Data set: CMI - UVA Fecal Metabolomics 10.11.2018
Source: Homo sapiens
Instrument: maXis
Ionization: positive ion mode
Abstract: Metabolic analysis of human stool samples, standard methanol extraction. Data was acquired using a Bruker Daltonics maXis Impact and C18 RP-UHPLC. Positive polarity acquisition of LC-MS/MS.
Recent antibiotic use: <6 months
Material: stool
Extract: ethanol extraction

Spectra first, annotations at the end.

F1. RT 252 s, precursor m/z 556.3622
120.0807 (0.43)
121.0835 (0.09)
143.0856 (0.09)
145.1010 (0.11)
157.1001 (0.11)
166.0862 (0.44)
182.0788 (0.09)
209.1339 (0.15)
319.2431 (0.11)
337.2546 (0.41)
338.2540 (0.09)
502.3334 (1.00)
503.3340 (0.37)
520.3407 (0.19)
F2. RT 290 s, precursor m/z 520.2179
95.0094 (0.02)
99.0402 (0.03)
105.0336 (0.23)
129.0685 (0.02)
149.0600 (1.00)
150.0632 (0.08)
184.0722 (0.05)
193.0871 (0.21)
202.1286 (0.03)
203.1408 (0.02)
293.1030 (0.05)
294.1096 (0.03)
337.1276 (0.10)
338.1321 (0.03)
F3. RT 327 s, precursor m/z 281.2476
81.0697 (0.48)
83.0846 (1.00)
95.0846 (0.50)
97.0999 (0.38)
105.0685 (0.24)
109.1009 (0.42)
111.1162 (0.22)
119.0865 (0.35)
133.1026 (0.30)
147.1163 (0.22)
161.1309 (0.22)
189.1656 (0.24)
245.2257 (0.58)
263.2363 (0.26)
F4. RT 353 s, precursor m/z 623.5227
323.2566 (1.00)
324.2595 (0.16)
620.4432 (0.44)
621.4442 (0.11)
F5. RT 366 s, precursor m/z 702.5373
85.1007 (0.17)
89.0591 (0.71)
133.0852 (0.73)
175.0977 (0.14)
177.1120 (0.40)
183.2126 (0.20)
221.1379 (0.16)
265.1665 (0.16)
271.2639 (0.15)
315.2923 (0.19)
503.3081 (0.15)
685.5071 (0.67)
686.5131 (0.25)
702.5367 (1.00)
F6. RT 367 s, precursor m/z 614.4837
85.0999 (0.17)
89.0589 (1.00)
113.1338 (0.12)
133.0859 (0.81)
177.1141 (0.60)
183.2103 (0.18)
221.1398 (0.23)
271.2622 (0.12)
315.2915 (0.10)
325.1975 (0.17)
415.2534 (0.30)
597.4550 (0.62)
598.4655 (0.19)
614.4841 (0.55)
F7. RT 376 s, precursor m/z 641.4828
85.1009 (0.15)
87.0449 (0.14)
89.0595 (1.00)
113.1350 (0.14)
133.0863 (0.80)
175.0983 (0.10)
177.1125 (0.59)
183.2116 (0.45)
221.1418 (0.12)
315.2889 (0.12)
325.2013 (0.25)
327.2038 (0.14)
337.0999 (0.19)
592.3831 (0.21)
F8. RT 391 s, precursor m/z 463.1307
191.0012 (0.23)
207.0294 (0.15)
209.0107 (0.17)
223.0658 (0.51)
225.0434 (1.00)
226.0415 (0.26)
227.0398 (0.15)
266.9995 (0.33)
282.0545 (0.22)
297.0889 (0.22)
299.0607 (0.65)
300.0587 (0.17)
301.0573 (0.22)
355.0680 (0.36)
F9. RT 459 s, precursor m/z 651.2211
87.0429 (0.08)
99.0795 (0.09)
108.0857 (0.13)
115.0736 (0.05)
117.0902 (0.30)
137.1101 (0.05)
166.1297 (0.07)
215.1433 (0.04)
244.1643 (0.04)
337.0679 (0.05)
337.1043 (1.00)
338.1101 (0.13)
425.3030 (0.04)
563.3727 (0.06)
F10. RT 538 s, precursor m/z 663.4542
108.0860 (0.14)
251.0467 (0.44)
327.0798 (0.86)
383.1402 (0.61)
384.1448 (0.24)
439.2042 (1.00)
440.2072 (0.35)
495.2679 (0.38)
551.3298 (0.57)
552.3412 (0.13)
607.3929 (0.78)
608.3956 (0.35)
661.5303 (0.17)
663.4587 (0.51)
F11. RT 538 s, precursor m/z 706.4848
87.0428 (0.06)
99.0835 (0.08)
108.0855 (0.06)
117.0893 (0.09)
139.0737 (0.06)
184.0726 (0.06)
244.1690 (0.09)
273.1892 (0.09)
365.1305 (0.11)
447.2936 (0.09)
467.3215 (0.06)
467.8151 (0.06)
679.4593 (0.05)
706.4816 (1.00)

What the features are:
F1 (556.3622): C33H49NO6, [M+H]+: Phe-CA or an isomer (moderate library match). CC(CCC(=O)NC(Cc1ccccc1)C(=O)O)C1CCC2C3C(O)CC4CC(O)CCC4(C)C3CC(O)C12C.
Peak formulas, by exact mass: 520.3407 = C33H46NO4+ (loss of 2 H2O) | 502.3334 = C33H44NO3+ (loss of 3 H2O) | 338.2540 = C16H36NO6+ | 319.2431 = C24H31+ | 166.0862 = C9H12NO2+ | 145.1010 = C11H13+ | 120.0807 = C8H10N+
F2 (520.2179): Ion C26H34NO10+, likely [M+NH4]+ of C26H30O10; structure open. Likely class: Benzene and substituted derivatives.
Peak formulas, by exact mass: 337.1276 = C17H21O7+ | 293.1030 = C15H17O6+ | 149.0600 = C9H9O2+ | 105.0336 = C7H5O+
Structure candidates for C26H30O10 [M+NH4]+, most likely first: O=C(CCC(=O)OCCOCCOC(=O)c1ccccc1)OCCOCCOC(=O)c1ccccc1 (in silico) 0.23 | none of these 0.77
F3 (281.2476): The ion is C18H33O2+.
Peak formulas, by exact mass: 263.2363 = C18H31O+ (loss of H2O) | 245.2257 = C18H29+ (loss of 2 H2O) | 147.1163 = C11H15+ | 119.0865 = C9H11+ | 111.1162 = C8H15+ | 109.1009 = C8H13+ | 95.0846 = C7H11+ | 83.0846 = C6H11+ | 81.0697 = C6H9+
F4 (623.5227): The ion is C36H72NaO6+. Likely class: Fatty Acyls.
Peak formulas, by exact mass: 323.2566 = C18H36NaO3+
F5 (702.5373): The ion is C35H76NO12+. Likely class: Organooxygen compounds.
Peak formulas, by exact mass: 702.5367 = C35H76NO12+ precursor | 685.5071 = C35H73O12+ (loss of NH3) | 503.3081 = C22H47O12+ | 315.2923 = C22H37N+• | 271.2639 = C17H35O2+ | 265.1665 = C15H23NO3+• | 221.1379 = C10H21O5+ | 177.1120 = C8H17O4+ | 133.0852 = C6H13O3+ | 89.0591 = C4H9O2+ | 85.1007 = C6H13+
F6 (614.4837): The ion is C31H68NO10+. Likely class: Organooxygen compounds.
Peak formulas, by exact mass: 614.4841 = C31H68NO10+ precursor | 415.2534 = C18H39O10+ | 315.2915 = C22H37N+• | 271.2622 = C17H35O2+ | 183.2103 = C13H27+ | 177.1141 = C11H15NO+• | 133.0859 = C6H13O3+ | 89.0589 = C4H9O2+
F7 (641.4828): Ion C33H69O11+, likely [M+H]+ of C33H68O11; structure open. Likely class: Organooxygen compounds.
Peak formulas, by exact mass: 325.2013 = C18H29O5+ | 315.2889 = C19H39O3+ | 183.2116 = C13H27+ | 177.1125 = C8H17O4+ | 133.0863 = C6H13O3+ | 89.0595 = C4H9O2+ | 87.0449 = C4H7O2+ | 85.1009 = C6H13+
Structure candidates for C33H68O11 [M+H]+, most likely first: C13-Alcohol-10-ethoxylate, CCCCCCCCCCCCCOCCOCCOCCOCCOCCOCCOCCOCCOCCOCCO 0.33 | CC(C)CCCCCCCCCCOCCOCCOCCOCCOCCOCCOCCOCCOCCOCCO 0.03 | none of these 0.64
F8 (463.1307): The ion is C23H22F3N2O3S+.
Peak formulas, by exact mass: 355.0680 = C19H10F3N2O2+ | 300.0587 = C17H10F2O3+• | 299.0607 = C16H13NO3S+• | 223.0658 = C14H8FN2+
F9 (651.2211): The ion is C36H36NaO10+.
Peak formulas, by exact mass: 337.1043 = C18H18NaO5+ | 337.0679 = C17H14NaO6+ | 215.1433 = C15H19O+ | 117.0902 = C6H13O2+ | 99.0795 = C6H11O+
F10 (663.4542): C42H63O4P, [M+H]+: Tris(2,4-di-tert-butylphenyl)phosphate or an isomer (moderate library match). CC(C)(C)c1ccc(OP(=O)(Oc2ccc(C(C)(C)C)cc2C(C)(C)C)Oc2ccc(C(C)(C)C)cc2C(C)(C)C)c(C(C)(C)C)c1. Belongs to Organic acids and derivatives > Organic phosphoric acids and derivatives.
Peak formulas, by exact mass: 663.4587 = C42H64O4P+ precursor | 607.3929 = C38H56O4P+ (loss of C4H8) | 551.3298 = C34H48O4P+ | 495.2679 = C30H40O4P+ | 439.2042 = C26H32O4P+ | 383.1402 = C22H24O4P+
F11 (706.4848): ether phosphatidylcholine; PC O-32:7; C40H68NO7P; [M+H]+. Only the total of carbons and double bonds is known.
Peak formulas, by exact mass: 706.4816 = C40H69NO7P+ precursor | 679.4593 = C38H66NO7P+• | 365.1305 = C22H22O3P+ | 244.1690 = C16H22NO+ | 184.0726 = C5H15NO4P+
